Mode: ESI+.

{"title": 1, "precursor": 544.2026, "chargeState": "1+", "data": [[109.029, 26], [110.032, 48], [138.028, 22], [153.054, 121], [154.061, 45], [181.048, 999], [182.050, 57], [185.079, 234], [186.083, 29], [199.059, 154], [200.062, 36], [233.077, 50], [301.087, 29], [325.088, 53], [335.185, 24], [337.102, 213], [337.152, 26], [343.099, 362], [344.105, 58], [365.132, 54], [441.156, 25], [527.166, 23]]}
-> Ion formula C24H34NO13+; adduct and structure open. Likely class: Tannins. Observed at 192 s.
Annotated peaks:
153.054 C8H9O3+
181.048 C9H9O4+
185.079 C9H13O4+
199.059 C9H11O5+
233.077 C13H13O4+
325.088 C15H17O8+
343.099 C15H19O9+

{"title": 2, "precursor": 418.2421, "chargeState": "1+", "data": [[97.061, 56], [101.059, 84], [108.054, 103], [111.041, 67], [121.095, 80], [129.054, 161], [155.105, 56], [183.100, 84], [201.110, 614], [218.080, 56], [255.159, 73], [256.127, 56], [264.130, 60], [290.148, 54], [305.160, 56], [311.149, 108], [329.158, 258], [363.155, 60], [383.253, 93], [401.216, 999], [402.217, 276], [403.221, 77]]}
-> Ion formula C20H36NO8+; adduct and structure open. Observed at 299 s.
Annotated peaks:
101.059 C5H9O2+
129.054 C6H9O3+
155.105 C9H15O2+
183.100 C10H15O3+
201.110 C10H17O4+
218.080 C12H12NO3+
255.159 C14H23O4+ loss of C6H13NO4
329.158 C16H25O7+ loss of C4H11NO
401.216 C20H33O8+ loss of NH3

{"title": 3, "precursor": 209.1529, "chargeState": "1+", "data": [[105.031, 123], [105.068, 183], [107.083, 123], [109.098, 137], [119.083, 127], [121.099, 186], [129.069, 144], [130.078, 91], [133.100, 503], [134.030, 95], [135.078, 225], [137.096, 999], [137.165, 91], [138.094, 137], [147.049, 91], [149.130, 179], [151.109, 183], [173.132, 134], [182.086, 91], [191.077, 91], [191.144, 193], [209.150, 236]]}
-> Ion formula C13H21O2+; adduct and structure open. Observed at 177 s.
Annotated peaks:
105.031 C7H5O+ loss of C6H16O
105.068 C8H9+ loss of C5H12O2
119.083 C9H11+ loss of C4H10O2
121.099 C9H13+ loss of C4H8O2
129.069 C10H9+ loss of C3H12O2
133.100 C10H13+ loss of C3H8O2
135.078 C9H11O+ loss of C4H10O
137.096 C9H13O+ loss of C4H8O
149.130 C11H17+ loss of C2H4O2
173.132 C13H17+ loss of 2 H2O
191.144 C13H19O+ loss of H2O
Candidates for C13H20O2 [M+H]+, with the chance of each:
0.13 CC(=O)C=CC12OC1(C)CCCC2(C)C
0.05 CC1=CC(=O)CC(C)(C)C1C=CC(C)O
0.03 2,4,4-Trimethyl-3-(3-oxobutyl)cyclohex-2-enone, CC(=O)CCC1=C(C)C(=O)CCC1(C)C
0.79 other

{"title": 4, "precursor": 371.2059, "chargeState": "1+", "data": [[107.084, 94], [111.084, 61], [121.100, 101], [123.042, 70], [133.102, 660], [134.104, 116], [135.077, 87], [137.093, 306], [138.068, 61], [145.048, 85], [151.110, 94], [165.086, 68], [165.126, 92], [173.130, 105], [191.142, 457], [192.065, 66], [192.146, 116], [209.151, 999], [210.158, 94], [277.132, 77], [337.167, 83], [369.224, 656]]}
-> Ion formula C19H31O7+; adduct and structure open. Observed at 169 s.
Annotated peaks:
107.084 C8H11+
121.100 C9H13+
123.042 C7H7O2+
133.102 C10H13+
145.048 C6H9O4+
151.110 C10H15O+
165.126 C11H17O+
173.130 C13H17+ loss of C6H14O7
191.142 C13H19O+ loss of C6H12O6
209.151 C13H21O2+ loss of C6H10O5
337.167 C18H25O6+ loss of CH6O

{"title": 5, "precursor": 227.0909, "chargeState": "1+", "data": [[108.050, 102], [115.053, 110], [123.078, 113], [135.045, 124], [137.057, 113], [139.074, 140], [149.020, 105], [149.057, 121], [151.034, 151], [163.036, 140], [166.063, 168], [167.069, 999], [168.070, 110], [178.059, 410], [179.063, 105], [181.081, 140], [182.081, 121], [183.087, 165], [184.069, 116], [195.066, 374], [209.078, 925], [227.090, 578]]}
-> Ion formula C11H15O5+; adduct and structure open. Observed at 135 s.
Annotated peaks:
115.053 C9H7+ loss of C2H8O5
123.078 C8H11O+ loss of C3H4O4
135.045 C8H7O2+ loss of C3H8O3
139.074 C8H11O2+ loss of C3H4O3
149.057 C9H9O2+ loss of C2H6O3
163.036 C9H7O3+ loss of C2H8O2
167.069 C9H11O3+ loss of C2H4O2
195.066 C10H11O4+ loss of CH4O
209.078 C11H13O4+ loss of H2O
227.090 C11H15O5+ (precursor)

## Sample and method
Organism or sample type: Homo sapiens
Instrument: maXis
Material: skin swab
Title: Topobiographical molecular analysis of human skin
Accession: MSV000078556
